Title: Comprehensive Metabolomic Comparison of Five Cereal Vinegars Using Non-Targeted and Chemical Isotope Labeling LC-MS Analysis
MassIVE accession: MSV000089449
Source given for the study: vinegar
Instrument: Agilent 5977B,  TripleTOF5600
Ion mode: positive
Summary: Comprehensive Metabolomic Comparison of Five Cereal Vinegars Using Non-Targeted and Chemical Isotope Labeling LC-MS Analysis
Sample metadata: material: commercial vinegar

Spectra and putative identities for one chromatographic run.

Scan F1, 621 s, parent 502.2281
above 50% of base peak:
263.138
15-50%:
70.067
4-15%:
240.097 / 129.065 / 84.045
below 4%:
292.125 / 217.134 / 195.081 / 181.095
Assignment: Fragments: 263.138 C14H19N2O3+, 240.097 C10H14N3O4+. The ion is C24H32N5O7+. Likely class: Polypeptides.

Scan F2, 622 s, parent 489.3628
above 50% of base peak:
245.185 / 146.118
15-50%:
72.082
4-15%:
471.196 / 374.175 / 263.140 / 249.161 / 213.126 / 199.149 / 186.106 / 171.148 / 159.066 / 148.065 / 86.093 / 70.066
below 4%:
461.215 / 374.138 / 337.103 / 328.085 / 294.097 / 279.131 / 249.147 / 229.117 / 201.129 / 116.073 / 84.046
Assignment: Assigned ions: 263.140 C14H19N2O3+, 245.185 C12H25N2O3+, 146.118 C7H16NO2+. The ion is C24H49N4O6+. Likely class: Carboxylic acids and derivatives.

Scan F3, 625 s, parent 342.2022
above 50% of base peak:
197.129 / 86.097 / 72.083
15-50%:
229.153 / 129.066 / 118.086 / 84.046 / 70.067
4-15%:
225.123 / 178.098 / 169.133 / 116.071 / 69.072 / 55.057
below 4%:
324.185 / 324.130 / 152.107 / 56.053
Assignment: The ion is C16H28N3O5+.
Structure candidates, most likely first: Glu-Ile-Val, CCC(C)C(NC(=O)C(N)CCC(=O)O)C(=O)NC(C(=O)O)C(C)C as [M+H-H2O]+ (0.11); CCC(C)C(NC(=O)C1CCC(=O)N1)C(=O)NC(C(=O)O)C(C)C as [M+H]+ (in silico) (0.09); something else (0.80)

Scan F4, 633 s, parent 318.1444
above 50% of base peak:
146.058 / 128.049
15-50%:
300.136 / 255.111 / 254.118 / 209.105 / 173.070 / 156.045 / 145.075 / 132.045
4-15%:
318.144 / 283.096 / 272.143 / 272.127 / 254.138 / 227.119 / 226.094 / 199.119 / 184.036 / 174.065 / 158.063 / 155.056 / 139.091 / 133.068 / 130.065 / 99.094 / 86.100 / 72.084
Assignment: Fragments: 145.075 C9H9N2+, 128.049 C9H6N+. Ion C16H20N3O4+, likely [M+H]+ of C16H19N3O4; structure open.

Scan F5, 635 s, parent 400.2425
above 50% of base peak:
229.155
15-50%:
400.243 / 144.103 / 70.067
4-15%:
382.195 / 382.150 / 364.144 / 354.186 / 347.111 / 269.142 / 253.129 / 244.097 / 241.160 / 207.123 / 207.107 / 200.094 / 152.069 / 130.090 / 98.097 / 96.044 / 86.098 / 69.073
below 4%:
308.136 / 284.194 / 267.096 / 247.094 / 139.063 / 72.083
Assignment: Fragment formulas: 241.160 C17H21O+, 229.155 C11H21N2O3+, 144.103 C7H14NO2+, 96.044 C5H6NO+. Ion C19H34N3O6+, likely [M+H]+ of C19H33N3O6; structure open.
Structure candidates for C19H33N3O6 [M+H]+, most likely first: CCC(C)C(NC(=O)C1CCCN1C(=O)C(NC(=O)C(C)O)C(C)C)C(=O)O (in silico) (0.12); CC(C)CC(NC(=O)C1CCCN1C(=O)C(NC(=O)C(C)O)C(C)C)C(=O)O (in silico) (0.03); something else (0.85)

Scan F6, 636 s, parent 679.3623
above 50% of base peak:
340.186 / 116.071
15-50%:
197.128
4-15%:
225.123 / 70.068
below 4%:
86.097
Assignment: Main product ions: 225.123 C11H17N2O3+, 197.128 C10H17N2O2+, 116.071 C5H10NO2+. The ion is C32H51N6O10+. Likely class: Polypeptides.

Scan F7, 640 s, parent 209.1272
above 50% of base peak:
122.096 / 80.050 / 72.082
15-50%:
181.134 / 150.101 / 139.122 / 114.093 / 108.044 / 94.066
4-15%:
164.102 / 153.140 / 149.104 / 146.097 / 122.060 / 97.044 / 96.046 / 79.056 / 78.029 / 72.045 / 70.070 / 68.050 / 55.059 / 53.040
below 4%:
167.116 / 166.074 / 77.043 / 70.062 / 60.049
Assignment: Fragment formulas: 122.096 C8H12N+, 80.050 C5H6N+. The ion is C11H17N2O2+. Likely class: Organooxygen compounds.

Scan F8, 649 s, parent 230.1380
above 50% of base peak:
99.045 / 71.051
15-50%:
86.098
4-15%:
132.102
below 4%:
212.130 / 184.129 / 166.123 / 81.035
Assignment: Fragments: 132.102 C6H14NO2+, 99.045 C5H7O2+. Ion C11H20NO4+, likely [M+H]+ of C11H19NO4; structure open. Likely class: Carboxylic acids and derivatives.
Structure candidates for C11H19NO4 [M+H]+, most likely first: 4-methyl-2-(4-oxopentanoylamino)pentanoic acid, CC(=O)CCC(=O)NC(CC(C)C)C(=O)O (0.46); something else (0.54)

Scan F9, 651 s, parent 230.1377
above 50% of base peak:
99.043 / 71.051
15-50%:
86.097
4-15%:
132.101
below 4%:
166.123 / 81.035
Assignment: Assigned ions: 99.043 C5H7O2+, 86.097 C5H12N+. Ion C11H20NO4+, likely [M+H]+ of C11H19NO4; structure open. Likely class: Carboxylic acids and derivatives.
Structure candidates for C11H19NO4 [M+H]+, most likely first: 4-methyl-2-(4-oxopentanoylamino)pentanoic acid, CC(=O)CCC(=O)NC(CC(C)C)C(=O)O (0.46); something else (0.54)

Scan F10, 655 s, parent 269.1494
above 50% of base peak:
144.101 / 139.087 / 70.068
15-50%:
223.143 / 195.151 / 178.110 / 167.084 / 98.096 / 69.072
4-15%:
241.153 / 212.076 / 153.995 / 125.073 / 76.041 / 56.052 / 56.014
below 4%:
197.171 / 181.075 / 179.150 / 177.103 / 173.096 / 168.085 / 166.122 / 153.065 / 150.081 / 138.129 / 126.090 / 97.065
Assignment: Assigned ions: 223.143 C12H19N2O2+, 144.101 C7H14NO2+, 139.087 C7H11N2O+. Ion C13H21N2O4+, likely [M+H]+ of C13H20N2O4; structure open. Likely class: Carboxylic acids and derivatives.

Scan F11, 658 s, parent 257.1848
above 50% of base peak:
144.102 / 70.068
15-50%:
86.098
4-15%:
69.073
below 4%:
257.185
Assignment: Ion C13H25N2O3+, likely [M+H]+ of C13H24N2O3; structure open. Likely class: Carboxylic acids and derivatives.
Structure candidates for C13H24N2O3 [M+H]+, most likely first: CCOC(=O)C1CCCN1C(=O)C(N)C(C)CC (0.45); something else (0.55)

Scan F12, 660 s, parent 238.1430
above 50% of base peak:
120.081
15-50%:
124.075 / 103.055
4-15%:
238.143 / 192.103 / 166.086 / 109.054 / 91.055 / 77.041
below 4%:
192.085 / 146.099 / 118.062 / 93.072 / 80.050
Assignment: Peaks explained: 120.081 C8H10N+, 103.055 C8H7+. Ion C13H20NO3+, likely [M+H]+ of C13H19NO3; structure open. Likely class: Carboxylic acids and derivatives.

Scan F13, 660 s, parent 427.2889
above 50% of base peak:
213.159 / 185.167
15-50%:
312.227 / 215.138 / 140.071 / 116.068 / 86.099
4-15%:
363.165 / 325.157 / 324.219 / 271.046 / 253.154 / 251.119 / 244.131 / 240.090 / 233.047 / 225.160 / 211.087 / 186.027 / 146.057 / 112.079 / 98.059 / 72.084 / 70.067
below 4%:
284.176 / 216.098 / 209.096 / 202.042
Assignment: Peaks explained: 312.227 C16H30N3O3+, 213.159 C11H21N2O2+, 140.071 C7H10NO2+. Ion C21H39N4O5+, likely [M+H]+ of C21H38N4O5; structure open.

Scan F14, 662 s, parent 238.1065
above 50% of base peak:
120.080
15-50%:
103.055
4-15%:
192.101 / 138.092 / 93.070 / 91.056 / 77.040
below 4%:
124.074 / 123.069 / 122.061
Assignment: Marker ions: 120.080 phenylalanine immonium. C12H15NO4, seen as [M+H]+. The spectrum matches N-lactoyl-phenylalanine, CC(O)C(=O)NC(Cc1ccccc1)C(=O)O (MSI level 2). Class: Carboxylic acids and derivatives.

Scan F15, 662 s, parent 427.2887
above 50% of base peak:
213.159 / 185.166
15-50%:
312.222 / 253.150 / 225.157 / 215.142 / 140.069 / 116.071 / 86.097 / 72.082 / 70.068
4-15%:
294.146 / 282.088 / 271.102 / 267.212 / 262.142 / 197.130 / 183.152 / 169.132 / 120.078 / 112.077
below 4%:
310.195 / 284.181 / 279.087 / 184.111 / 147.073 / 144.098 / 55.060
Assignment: Main product ions: 213.159 C11H21N2O2+, 185.166 C10H21N2O+, 116.071 C5H10NO2+, 86.097 C5H12N+. Ion C21H39N4O5+, likely [M+H]+ of C21H38N4O5; structure open.

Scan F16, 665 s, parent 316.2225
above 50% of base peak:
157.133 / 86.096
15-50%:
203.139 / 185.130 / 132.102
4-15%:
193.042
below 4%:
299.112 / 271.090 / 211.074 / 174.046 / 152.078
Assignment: Fragments: 157.133 C8H17N2O+, 86.096 C5H12N+. Ion C15H30N3O4+, likely [M+H]+ of C15H29N3O4; structure open.
Structure candidates for C15H29N3O4 [M+H]+, most likely first: Leu-Ala-Leu, CC(C)CC(N)C(=O)NC(C)C(=O)NC(CC(C)C)C(=O)O (0.13); something else (0.87)

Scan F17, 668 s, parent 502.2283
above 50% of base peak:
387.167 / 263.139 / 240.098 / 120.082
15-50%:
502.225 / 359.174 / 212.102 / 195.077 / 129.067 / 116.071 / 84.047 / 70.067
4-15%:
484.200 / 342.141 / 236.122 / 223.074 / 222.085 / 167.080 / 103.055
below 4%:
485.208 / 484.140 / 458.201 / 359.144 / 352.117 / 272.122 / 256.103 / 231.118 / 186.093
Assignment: Peaks explained: 387.167 C19H23N4O5+, 263.139 C14H19N2O3+, 120.082 C8H10N+. Ion C24H32N5O7+, likely [M+H]+ of C24H31N5O7; structure open.
Structure candidates for C24H31N5O7 [M+H]+, most likely first: NC(=O)CCC(NC(=O)C1CCC(=O)N1)C(=O)NC(Cc1ccccc1)C(=O)N1CCCC1C(=O)O (in silico) (0.17); something else (0.83)

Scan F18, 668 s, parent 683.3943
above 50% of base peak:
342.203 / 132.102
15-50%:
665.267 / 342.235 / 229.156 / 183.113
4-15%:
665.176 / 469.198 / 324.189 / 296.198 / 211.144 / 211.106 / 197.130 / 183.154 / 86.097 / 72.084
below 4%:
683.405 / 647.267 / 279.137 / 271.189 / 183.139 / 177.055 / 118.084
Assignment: Fragments: 342.203 C16H28N3O5+, 132.102 C6H14NO2+. The ion is C32H55N6O10+.

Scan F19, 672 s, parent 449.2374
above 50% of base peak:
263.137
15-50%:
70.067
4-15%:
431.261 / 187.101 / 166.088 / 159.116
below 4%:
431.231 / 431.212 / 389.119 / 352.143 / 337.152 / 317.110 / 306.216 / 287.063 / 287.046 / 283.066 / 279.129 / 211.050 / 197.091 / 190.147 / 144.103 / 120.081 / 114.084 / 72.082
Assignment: Assigned ions: 166.088 C9H12NO2+, 159.116 C12H15+. Ion C22H33N4O6+, likely [M+H]+ of C22H32N4O6; structure open. Likely class: Carboxylic acids and derivatives.
Structure candidates for C22H32N4O6 [M+H]+, most likely first: CC(C)C(NC(=O)C(N)CO)C(=O)N1CCCC1C(=O)NC(Cc1ccccc1)C(=O)O (in silico) (0.21); something else (0.79)

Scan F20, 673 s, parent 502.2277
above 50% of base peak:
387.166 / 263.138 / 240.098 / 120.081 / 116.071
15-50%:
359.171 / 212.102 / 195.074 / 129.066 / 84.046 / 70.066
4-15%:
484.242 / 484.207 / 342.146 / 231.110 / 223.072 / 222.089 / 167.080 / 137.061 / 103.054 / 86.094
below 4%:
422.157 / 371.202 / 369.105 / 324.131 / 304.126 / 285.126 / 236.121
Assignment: Ion C24H32N5O7+, likely [M+H]+ of C24H31N5O7; structure open.
Structure candidates for C24H31N5O7 [M+H]+, most likely first: NC(=O)CCC(NC(=O)C1CCC(=O)N1)C(=O)NC(Cc1ccccc1)C(=O)N1CCCC1C(=O)O (in silico) (0.17); something else (0.83)
